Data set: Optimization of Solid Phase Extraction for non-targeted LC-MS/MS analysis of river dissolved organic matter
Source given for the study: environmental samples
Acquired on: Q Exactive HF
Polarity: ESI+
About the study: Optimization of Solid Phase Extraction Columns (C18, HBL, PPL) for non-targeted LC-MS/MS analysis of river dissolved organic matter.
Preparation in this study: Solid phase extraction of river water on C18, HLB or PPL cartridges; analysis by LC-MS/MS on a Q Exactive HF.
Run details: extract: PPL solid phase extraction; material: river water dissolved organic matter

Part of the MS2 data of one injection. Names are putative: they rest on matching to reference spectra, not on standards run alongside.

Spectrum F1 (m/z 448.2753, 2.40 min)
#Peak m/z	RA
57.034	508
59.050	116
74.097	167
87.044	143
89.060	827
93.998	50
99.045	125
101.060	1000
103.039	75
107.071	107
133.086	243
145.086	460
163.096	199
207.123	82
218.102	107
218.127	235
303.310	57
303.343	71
Likely formula C18H38O11 ([M+NH4]+, ion C18H42NO11+). Likely class: Organooxygen compounds.
Annotated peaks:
m/z 57.034 C3H5O+
m/z 59.050 C3H7O+
m/z 87.044 C4H7O2+
m/z 89.060 C4H9O2+
m/z 99.045 C5H7O2+
m/z 101.060 C5H9O2+
m/z 103.039 C4H7O3+
m/z 107.071 C4H11O3+
m/z 133.086 C6H13O3+
m/z 145.086 C7H13O3+
m/z 163.096 C7H15O4+
m/z 207.123 C9H19O5+
m/z 218.102 C9H16NO5+

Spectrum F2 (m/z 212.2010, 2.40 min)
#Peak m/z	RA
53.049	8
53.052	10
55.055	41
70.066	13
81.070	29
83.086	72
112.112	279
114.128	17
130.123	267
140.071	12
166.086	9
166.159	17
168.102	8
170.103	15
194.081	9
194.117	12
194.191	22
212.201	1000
Likely formula C13H25NO ([M+H]+, ion C13H26NO+).
Annotated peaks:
m/z 55.055 C4H7+ (loss of C9H19NO)
m/z 70.066 C4H8N+ (loss of C9H18O)
m/z 81.070 C6H9+ (loss of C7H17NO)
m/z 83.086 C6H11+ (loss of C7H15NO)
m/z 112.112 C7H14N+ (loss of C6H12O)
m/z 114.128 C7H16N+ (loss of C6H10O)
m/z 130.123 C7H16NO+ (loss of C6H10)
m/z 166.159 C11H20N+ (loss of C2H6O)
m/z 194.191 C13H24N+ (loss of H2O)
m/z 212.201 C13H26NO+ (precursor)
Candidates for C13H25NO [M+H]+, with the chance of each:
N-cyclohexyl-N-methylcyclohexanamine oxide, C[N+]([O-])(C1CCCCC1)C1CCCCC1 (in silico) (0.09)
2-[cyclohexyl(methyl)amino]cyclohexan-1-ol, CN(C1CCCCC1)C1CCCCC1O (0.07)
something else (0.84)

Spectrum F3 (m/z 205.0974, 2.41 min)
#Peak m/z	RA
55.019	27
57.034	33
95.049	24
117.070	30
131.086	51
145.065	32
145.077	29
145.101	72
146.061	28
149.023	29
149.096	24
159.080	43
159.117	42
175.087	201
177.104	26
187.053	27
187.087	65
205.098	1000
The ion is C11H13N2O2+.
Annotated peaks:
m/z 55.019 C3H3O+ (loss of C8H10N2O)
m/z 57.034 C3H5O+ (loss of C8H8N2O)
m/z 95.049 C6H7O+ (loss of C5H6N2O)
m/z 117.070 C9H9+ (loss of C2H4N2O2)
m/z 131.086 C10H11+ (loss of CH2N2O2)
m/z 145.065 C10H9O+ (loss of CH4N2O)
m/z 145.077 C9H9N2+ (loss of C2H4O2)
m/z 146.061 C9H8NO+ (loss of C2H5NO)
m/z 149.096 C10H13O+ (loss of CN2O)
m/z 175.087 C10H11N2O+ (loss of CH2O)
m/z 187.087 C11H11N2O+ (loss of H2O)
m/z 205.098 C11H13N2O2+ (precursor)
Candidates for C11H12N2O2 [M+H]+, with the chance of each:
3-hydroxymethylantipyrine, Cn1c(CO)cc(=O)n1-c1ccccc1 (0.36)
4-hydroxyantipyrine, Cc1c(O)c(=O)n(-c2ccccc2)n1C (0.05)
4-(hydroxymethyl)-3-phenyl-4,5-dihydro-1H-pyridazin-6-one, O=C1CC(CO)C(c2ccccc2)=NN1 (0.04)
something else (0.55)

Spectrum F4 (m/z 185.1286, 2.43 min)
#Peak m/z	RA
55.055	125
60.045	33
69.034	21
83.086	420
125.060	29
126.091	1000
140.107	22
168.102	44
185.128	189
The ion is C9H17N2O2+.
Annotated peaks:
m/z 55.055 C4H7+ (loss of C5H10N2O2)
m/z 83.086 C6H11+ (loss of C3H6N2O2)
m/z 126.091 C7H12NO+ (loss of C2H5NO)
m/z 168.102 C9H14NO2+ (loss of NH3)
m/z 185.128 C9H17N2O2+ (precursor)

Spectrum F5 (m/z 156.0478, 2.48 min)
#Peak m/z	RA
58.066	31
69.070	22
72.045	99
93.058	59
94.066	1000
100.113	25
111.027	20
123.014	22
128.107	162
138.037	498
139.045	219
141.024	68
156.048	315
Likely formula C7H9NOS ([M+H]+, ion C7H10NOS+).
Annotated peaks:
m/z 72.045 C3H6NO+ (loss of C4H4S)
m/z 94.066 C6H8N+ (loss of CH2OS)
m/z 138.037 C7H8NS+ (loss of H2O)
m/z 139.045 C7H9NS+•
m/z 156.048 C7H10NOS+ (precursor)
Candidates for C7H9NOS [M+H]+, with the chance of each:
N-(2-methylsulfanylphenyl)hydroxylamine, CSc1ccccc1NO (0.34)
2-methylsulfinylaniline, CS(=O)c1ccccc1N (0.04)
something else (0.62)

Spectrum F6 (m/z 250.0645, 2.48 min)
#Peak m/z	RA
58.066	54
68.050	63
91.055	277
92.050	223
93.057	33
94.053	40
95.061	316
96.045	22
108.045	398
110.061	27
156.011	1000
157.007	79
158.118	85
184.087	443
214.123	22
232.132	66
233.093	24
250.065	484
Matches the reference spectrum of Sulfapyridine. Formula C11H11N3O2S, ion [M+H]+, structure Nc1ccc(S(=O)(=O)Nc2ccccn2)cc1.
Annotated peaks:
m/z 92.050 C6H6N+ (piece *c1ccc(N)cc1)
m/z 95.061 C5H7N2+ (piece *Nc1ccccn1)
m/z 108.045 C6H6NO+ (loss of C5H6N2OS)
m/z 156.011 C6H6NO2S+ (piece *S(=O)(=O)c1ccc(N)cc1)
m/z 157.007 C5H5N2O2S+ (piece *S(=O)(=O)Nc1ccccn1)
m/z 184.087 C11H10N3+ (loss of H2O2S)
m/z 250.065 C11H12N3O2S+ (precursor)

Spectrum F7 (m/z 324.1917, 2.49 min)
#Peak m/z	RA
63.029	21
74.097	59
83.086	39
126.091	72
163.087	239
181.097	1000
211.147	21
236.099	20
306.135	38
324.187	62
Best formula C16H25N3O4 as [M+H]+; not identified further.
Annotated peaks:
m/z 74.097 C4H12N+
m/z 126.091 C7H12NO+ (loss of C9H14N2O3)
m/z 163.087 C9H11N2O+ (loss of C7H15NO3)
m/z 181.097 C9H13N2O2+ (loss of C7H13NO2)

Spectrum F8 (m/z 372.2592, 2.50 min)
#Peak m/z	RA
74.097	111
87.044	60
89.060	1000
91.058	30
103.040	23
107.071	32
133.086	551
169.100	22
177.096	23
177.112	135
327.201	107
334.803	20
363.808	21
Likely formula C16H34O8 ([M+NH4]+, ion C16H38NO8+). Likely class: Organooxygen compounds.
Annotated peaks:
m/z 87.044 C4H7O2+
m/z 89.060 C4H9O2+
m/z 133.086 C6H13O3+
m/z 177.112 C8H17O4+ (loss of C8H21NO4)
m/z 327.201 C14H31O8+ (loss of C2H7N)
Candidates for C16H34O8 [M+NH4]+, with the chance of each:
CCOCCOCCOCCOCCOCCOCCOCCO (0.30)
something else (0.70)

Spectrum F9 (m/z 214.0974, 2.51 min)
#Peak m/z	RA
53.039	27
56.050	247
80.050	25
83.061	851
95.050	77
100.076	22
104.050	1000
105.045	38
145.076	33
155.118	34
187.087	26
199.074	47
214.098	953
The ion is C12H12N3O+. Likely class: Azoles.
Annotated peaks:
m/z 56.050 C3H6N+ (loss of C9H6N2O)
m/z 83.061 C4H7N2+ (loss of C8H5NO)
m/z 95.050 C6H7O+ (loss of C6H5N3)
m/z 104.050 C7H6N+ (loss of C5H6N2O)
m/z 214.098 C12H12N3O+ (precursor)
Candidates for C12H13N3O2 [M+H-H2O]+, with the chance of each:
4-Formylaminoantipyrine, Cc1c(NC=O)c(=O)n(-c2ccccc2)n1C (0.30)
something else (0.70)

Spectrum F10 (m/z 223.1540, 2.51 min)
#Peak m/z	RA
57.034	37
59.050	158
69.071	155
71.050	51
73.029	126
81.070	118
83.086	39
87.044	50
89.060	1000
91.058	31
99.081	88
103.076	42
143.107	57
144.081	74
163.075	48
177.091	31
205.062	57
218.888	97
Likely formula C10H22O5 ([M+H]+, ion C10H23O5+).
Annotated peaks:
m/z 59.050 C3H7O+ (loss of C7H16O4)
m/z 69.071 C5H9+ (loss of C5H14O5)
m/z 71.050 C4H7O+ (loss of C6H16O4)
m/z 73.029 C3H5O2+ (loss of C7H18O3)
m/z 81.070 C6H9+ (loss of C4H14O5)
m/z 87.044 C4H7O2+ (loss of C6H16O3)
m/z 89.060 C4H9O2+ (loss of C6H14O3)
m/z 99.081 C6H11O+ (loss of C4H12O4)
m/z 103.076 C5H11O2+ (loss of C5H12O3)
m/z 143.107 C8H15O2+ (loss of C2H8O3)

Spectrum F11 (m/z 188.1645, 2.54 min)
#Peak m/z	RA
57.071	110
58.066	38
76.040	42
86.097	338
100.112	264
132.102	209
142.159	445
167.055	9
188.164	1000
Likely formula C10H21NO2 ([M+H]+, ion C10H22NO2+).
Annotated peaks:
m/z 57.071 C4H9+ (loss of C6H13NO2)
m/z 58.066 C3H8N+ (loss of C7H14O2)
m/z 76.040 C2H6NO2+ (loss of C8H16)
m/z 86.097 C5H12N+ (loss of C5H10O2)
m/z 100.112 C6H14N+ (loss of C4H8O2)
m/z 132.102 C6H14NO2+ (loss of C4H8)
m/z 142.159 C9H20N+ (loss of CH2O2)
m/z 188.164 C10H22NO2+ (precursor)
Candidates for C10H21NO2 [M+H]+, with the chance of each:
2-(dibutylamino)acetic acid, CCCCN(CCCC)CC(=O)O (0.36)
something else (0.64)

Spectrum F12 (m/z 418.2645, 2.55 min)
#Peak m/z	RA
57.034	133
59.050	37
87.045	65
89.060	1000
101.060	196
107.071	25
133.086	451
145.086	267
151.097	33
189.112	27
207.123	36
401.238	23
Likely formula C17H36O10 ([M+NH4]+, ion C17H40NO10+). Likely class: Glycerolipids.
Annotated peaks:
m/z 57.034 C3H5O+
m/z 87.045 C4H7O2+
m/z 89.060 C4H9O2+
m/z 101.060 C5H9O2+
m/z 133.086 C6H13O3+
m/z 145.086 C7H13O3+
Candidates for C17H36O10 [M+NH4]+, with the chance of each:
OCCOCCOCCOCCOCCOCC(O)COCCOCCO (in silico) (0.08)
OCCOCCOCCOCCOCC(O)COCCOCCOCCO (in silico) (0.07)
something else (0.85)

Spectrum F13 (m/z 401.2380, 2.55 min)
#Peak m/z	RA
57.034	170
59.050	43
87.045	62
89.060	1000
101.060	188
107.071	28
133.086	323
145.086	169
Likely formula C17H36O10 ([M+H]+, ion C17H37O10+).
Annotated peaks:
m/z 57.034 C3H5O+
m/z 59.050 C3H7O+
m/z 87.045 C4H7O2+
m/z 89.060 C4H9O2+
m/z 101.060 C5H9O2+
m/z 133.086 C6H13O3+
m/z 145.086 C7H13O3+
Candidates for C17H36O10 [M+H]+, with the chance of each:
OCCOCCOCCOCCOCC(O)COCCOCCOCCO (in silico) (0.08)
OCCOCCOCCOCCOCC(CO)OCCOCCOCCO (in silico) (0.03)
something else (0.89)

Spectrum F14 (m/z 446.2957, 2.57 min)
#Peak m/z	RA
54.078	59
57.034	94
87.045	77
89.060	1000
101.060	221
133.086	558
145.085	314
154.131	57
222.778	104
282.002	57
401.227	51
Likely formula C19H40O10 ([M+NH4]+, ion C19H44NO10+).
Annotated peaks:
m/z 57.034 C3H5O+
m/z 87.045 C4H7O2+
m/z 89.060 C4H9O2+
m/z 101.060 C5H9O2+
m/z 133.086 C6H13O3+
m/z 145.085 C7H13O3+

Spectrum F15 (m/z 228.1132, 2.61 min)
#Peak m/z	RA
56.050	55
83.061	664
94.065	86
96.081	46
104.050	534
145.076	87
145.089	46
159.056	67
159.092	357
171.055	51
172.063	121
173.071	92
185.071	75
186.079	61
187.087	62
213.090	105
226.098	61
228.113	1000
The ion is C13H14N3O+.
Annotated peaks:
m/z 56.050 C3H6N+ (loss of C10H8N2O)
m/z 83.061 C4H7N2+ (loss of C9H7NO)
m/z 94.065 C6H8N+ (loss of C7H6N2O)
m/z 96.081 C6H10N+ (loss of C7H4N2O)
m/z 104.050 C7H6N+ (loss of C6H8N2O)
m/z 145.076 C9H9N2+ (loss of C4H5NO)
m/z 159.056 C9H7N2O+ (loss of C4H7N)
m/z 159.092 C10H11N2+ (loss of C3H3NO)
m/z 171.055 C10H7N2O+ (loss of C3H7N)
m/z 172.063 C10H8N2O+•
m/z 173.071 C10H9N2O+ (loss of C3H5N)
m/z 185.071 C11H9N2O+ (loss of C2H5N)
m/z 187.087 C11H11N2O+ (loss of C2H3N)
m/z 213.090 C12H11N3O+•
m/z 228.113 C13H14N3O+ (precursor)

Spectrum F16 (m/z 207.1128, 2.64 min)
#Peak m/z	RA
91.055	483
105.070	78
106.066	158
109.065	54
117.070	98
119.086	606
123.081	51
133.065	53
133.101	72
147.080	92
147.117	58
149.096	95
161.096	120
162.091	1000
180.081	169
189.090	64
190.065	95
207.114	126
Tentative: Phenylethylmalonamide (C11H14N2O2, [M+H]+), CCC(C(N)=O)(C(N)=O)c1ccccc1, or a close isomer.
Annotated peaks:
m/z 91.055 C7H7+ (loss of C4H8N2O2)
m/z 106.066 C7H8N+ (loss of C4H7NO2)
m/z 117.070 C9H9+ (loss of C2H6N2O2)
m/z 119.086 C9H11+ (loss of C2H4N2O2)
m/z 162.091 C10H12NO+ (loss of CH3NO)
m/z 207.114 C11H15N2O2+ (precursor)

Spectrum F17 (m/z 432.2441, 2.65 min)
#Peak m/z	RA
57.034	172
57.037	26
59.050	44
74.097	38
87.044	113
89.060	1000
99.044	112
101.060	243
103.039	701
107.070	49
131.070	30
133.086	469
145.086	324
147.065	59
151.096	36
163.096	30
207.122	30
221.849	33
Likely formula C17H34O11 ([M+NH4]+, ion C17H38NO11+).
Annotated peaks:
m/z 57.034 C3H5O+
m/z 59.050 C3H7O+
m/z 87.044 C4H7O2+
m/z 89.060 C4H9O2+
m/z 99.044 C5H7O2+
m/z 101.060 C5H9O2+
m/z 103.039 C4H7O3+
m/z 107.070 C4H11O3+
m/z 133.086 C6H13O3+
m/z 145.086 C7H13O3+
m/z 147.065 C6H11O4+

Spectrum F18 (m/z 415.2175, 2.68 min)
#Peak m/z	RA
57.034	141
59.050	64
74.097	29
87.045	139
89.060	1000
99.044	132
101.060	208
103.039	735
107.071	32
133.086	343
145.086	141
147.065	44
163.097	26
Likely formula C17H34O11 ([M+H]+, ion C17H35O11+). Likely class: Glycerolipids.
Annotated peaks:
m/z 57.034 C3H5O+
m/z 59.050 C3H7O+
m/z 87.045 C4H7O2+
m/z 89.060 C4H9O2+
m/z 99.044 C5H7O2+
m/z 101.060 C5H9O2+
m/z 103.039 C4H7O3+
m/z 133.086 C6H13O3+
m/z 145.086 C7H13O3+
m/z 147.065 C6H11O4+

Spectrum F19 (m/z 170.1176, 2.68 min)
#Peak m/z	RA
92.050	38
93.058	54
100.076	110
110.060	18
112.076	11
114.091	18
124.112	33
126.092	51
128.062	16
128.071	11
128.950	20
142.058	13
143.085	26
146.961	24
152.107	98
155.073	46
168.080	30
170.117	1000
The ion is C9H16NO2+.
Annotated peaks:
m/z 92.050 C6H6N+ (loss of C3H10O2)
m/z 93.058 C6H7N+•
m/z 100.076 C5H10NO+ (loss of C4H6O)
m/z 110.060 C6H8NO+ (loss of C3H8O)
m/z 112.076 C6H10NO+ (loss of C3H6O)
m/z 114.091 C6H12NO+ (loss of C3H4O)
m/z 124.112 C8H14N+ (loss of CH2O2)
m/z 126.092 C7H12NO+ (loss of C2H4O)
m/z 128.071 C6H10NO2+ (loss of C3H6)
m/z 152.107 C9H14NO+ (loss of H2O)
m/z 170.117 C9H16NO2+ (precursor)

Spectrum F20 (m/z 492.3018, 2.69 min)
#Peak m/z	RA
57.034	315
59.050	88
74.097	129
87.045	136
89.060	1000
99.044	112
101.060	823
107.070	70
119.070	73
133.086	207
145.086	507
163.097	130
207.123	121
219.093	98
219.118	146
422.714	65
Likely formula C20H42O12 ([M+NH4]+, ion C20H46NO12+).
Annotated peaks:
m/z 57.034 C3H5O+
m/z 59.050 C3H7O+
m/z 87.045 C4H7O2+
m/z 89.060 C4H9O2+
m/z 99.044 C5H7O2+
m/z 101.060 C5H9O2+
m/z 107.070 C4H11O3+
m/z 119.070 C5H11O3+
m/z 133.086 C6H13O3+
m/z 145.086 C7H13O3+
m/z 163.097 C7H15O4+
m/z 207.123 C9H19O5+
m/z 219.118 C17H15+
Candidates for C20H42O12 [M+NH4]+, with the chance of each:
OCCOCCOCCOCC(O)COCCOCC(O)COCCOCCOCCO (in silico) (0.14)
something else (0.86)

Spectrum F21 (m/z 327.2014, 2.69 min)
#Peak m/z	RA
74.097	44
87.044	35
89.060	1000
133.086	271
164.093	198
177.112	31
[M+H]+ of C14H30O8: heptaethylene glycol, OCCOCCOCCOCCOCCOCCOCCO. Likely class: Organooxygen compounds.
Annotated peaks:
m/z 89.060 C4H9O2+ (piece *CCOCCO)
m/z 133.086 C6H13O3+ (piece *CCOCCOCCO)
Candidates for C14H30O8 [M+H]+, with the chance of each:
heptaethylene glycol, OCCOCCOCCOCCOCCOCCOCCO (0.97)
something else (0.03)

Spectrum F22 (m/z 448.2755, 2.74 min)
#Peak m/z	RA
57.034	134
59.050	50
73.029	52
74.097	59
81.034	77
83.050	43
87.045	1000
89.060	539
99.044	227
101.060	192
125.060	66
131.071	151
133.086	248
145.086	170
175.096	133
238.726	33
Likely formula C18H38O11 ([M+NH4]+, ion C18H42NO11+).
Annotated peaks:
m/z 57.034 C3H5O+
m/z 59.050 C3H7O+
m/z 73.029 C3H5O2+
m/z 81.034 C5H5O+
m/z 83.050 C5H7O+
m/z 87.045 C4H7O2+
m/z 89.060 C4H9O2+
m/z 99.044 C5H7O2+
m/z 101.060 C5H9O2+
m/z 125.060 C7H9O2+
m/z 131.071 C6H11O3+
m/z 133.086 C6H13O3+
m/z 145.086 C7H13O3+
m/z 175.096 C8H15O4+

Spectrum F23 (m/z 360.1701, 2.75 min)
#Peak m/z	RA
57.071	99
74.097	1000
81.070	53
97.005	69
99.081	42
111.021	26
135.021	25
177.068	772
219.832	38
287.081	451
Not annotated.

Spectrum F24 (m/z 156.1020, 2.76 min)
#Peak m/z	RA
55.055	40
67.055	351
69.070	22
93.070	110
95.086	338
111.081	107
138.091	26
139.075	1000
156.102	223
The ion is C8H14NO2+.
Annotated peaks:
m/z 55.055 C4H7+ (loss of C4H7NO2)
m/z 67.055 C5H7+ (loss of C3H7NO2)
m/z 93.070 C7H9+ (loss of CH5NO2)
m/z 95.086 C7H11+ (loss of CH3NO2)
m/z 111.081 C7H11O+ (loss of CH3NO)
m/z 139.075 C8H11O2+ (loss of NH3)
m/z 156.102 C8H14NO2+ (precursor)

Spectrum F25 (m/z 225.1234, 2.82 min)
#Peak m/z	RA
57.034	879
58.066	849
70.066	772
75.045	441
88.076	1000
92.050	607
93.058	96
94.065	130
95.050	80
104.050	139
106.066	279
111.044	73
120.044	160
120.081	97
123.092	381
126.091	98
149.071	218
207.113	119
Likely formula C11H16N2O3 ([M+H]+, ion C11H17N2O3+).
Annotated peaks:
m/z 57.034 C3H5O+ (loss of C8H12N2O2)
m/z 58.066 C3H8N+ (loss of C8H9NO3)
m/z 70.066 C4H8N+ (loss of C7H9NO3)
m/z 75.045 C3H7O2+ (loss of C8H10N2O)
m/z 88.076 C4H10NO+ (loss of C7H7NO2)
m/z 92.050 C6H6N+ (loss of C5H11NO3)
m/z 94.065 C6H8N+ (loss of C5H9NO3)
m/z 95.050 C6H7O+ (loss of C5H10N2O2)
m/z 104.050 C7H6N+ (loss of C4H11NO3)
m/z 106.066 C7H8N+ (loss of C4H9NO3)
m/z 111.044 C6H7O2+ (loss of C5H10N2O)
m/z 120.044 C7H6NO+ (loss of C4H11NO2)
m/z 120.081 C8H10N+ (loss of C3H7NO3)
m/z 123.092 C7H11N2+ (loss of C4H6O3)
m/z 126.091 C7H12NO+ (loss of C4H5NO2)
m/z 149.071 C8H9N2O+ (loss of C3H8O2)
m/z 207.113 C11H15N2O2+ (loss of H2O)

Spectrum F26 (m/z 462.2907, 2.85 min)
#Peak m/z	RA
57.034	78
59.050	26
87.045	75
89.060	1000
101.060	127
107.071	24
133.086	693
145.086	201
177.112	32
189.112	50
Likely formula C19H40O11 ([M+NH4]+, ion C19H44NO11+). Likely class: Glycerolipids.
Annotated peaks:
m/z 57.034 C3H5O+
m/z 87.045 C4H7O2+
m/z 89.060 C4H9O2+
m/z 101.060 C5H9O2+
m/z 133.086 C6H13O3+
m/z 145.086 C7H13O3+
m/z 189.112 C9H17O4+
Candidates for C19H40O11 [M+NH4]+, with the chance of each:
OCCOCCOCCOCCOCC(O)COCCOCCOCCOCCO (in silico) (0.06)
OCCOCCOCCOCCOCCOCC(O)COCCOCCOCCO (in silico) (0.05)
something else (0.89)

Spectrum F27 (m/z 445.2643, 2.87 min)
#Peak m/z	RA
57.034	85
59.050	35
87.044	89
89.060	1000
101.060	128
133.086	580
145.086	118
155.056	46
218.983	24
Likely formula C19H40O11 ([M+H]+, ion C19H41O11+). Likely class: Glycerolipids.
Annotated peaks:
m/z 57.034 C3H5O+
m/z 87.044 C4H7O2+
m/z 89.060 C4H9O2+
m/z 101.060 C5H9O2+
m/z 133.086 C6H13O3+
m/z 145.086 C7H13O3+
m/z 155.056 C4H11O6+

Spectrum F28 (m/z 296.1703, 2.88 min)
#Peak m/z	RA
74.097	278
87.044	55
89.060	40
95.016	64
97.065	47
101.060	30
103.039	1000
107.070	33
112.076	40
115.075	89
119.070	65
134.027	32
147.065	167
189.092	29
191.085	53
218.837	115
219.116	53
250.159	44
The ion is C12H26NO7+.
Annotated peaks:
m/z 87.044 C4H7O2+
m/z 97.065 C6H9O+ (loss of C6H17NO6)
m/z 103.039 C4H7O3+ (loss of C8H19NO4)
m/z 115.075 C6H11O2+ (loss of C6H15NO5)
m/z 119.070 C5H11O3+ (loss of C7H15NO4)
m/z 147.065 C6H11O4+ (loss of C6H15NO3)

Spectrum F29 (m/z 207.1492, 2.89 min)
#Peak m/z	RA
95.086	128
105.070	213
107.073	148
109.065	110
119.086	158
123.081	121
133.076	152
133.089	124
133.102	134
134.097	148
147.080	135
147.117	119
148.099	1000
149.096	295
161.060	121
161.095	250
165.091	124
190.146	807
Likely formula C12H18N2O ([M+H]+, ion C12H19N2O+).
Annotated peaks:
m/z 95.086 C7H11+ (loss of C5H8N2O)
m/z 105.070 C8H9+ (loss of C4H10N2O)
m/z 107.073 C7H9N+•
m/z 109.065 C7H9O+ (loss of C5H10N2)
m/z 119.086 C9H11+ (loss of C3H8N2O)
m/z 123.081 C8H11O+ (loss of C4H8N2)
m/z 133.076 C8H9N2+ (loss of C4H10O)
m/z 133.102 C10H13+ (loss of C2H6N2O)
m/z 134.097 C9H12N+ (loss of C3H7NO)
m/z 147.080 C10H11O+ (loss of C2H8N2)
m/z 147.117 C11H15+ (loss of CH4N2O)
m/z 148.099 C9H12N2+•
m/z 149.096 C10H13O+ (loss of C2H6N2)
m/z 190.146 C12H18N2+•
Candidates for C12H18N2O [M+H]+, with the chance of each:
CCCCc1ccc(N=CNO)c(C)c1 (0.24)
1-[4-(dimethylamino)phenyl]-N-propan-2-ylmethanimine oxide, CC(C)[N+]([O-])=Cc1ccc(N(C)C)cc1 (0.04)
something else (0.72)
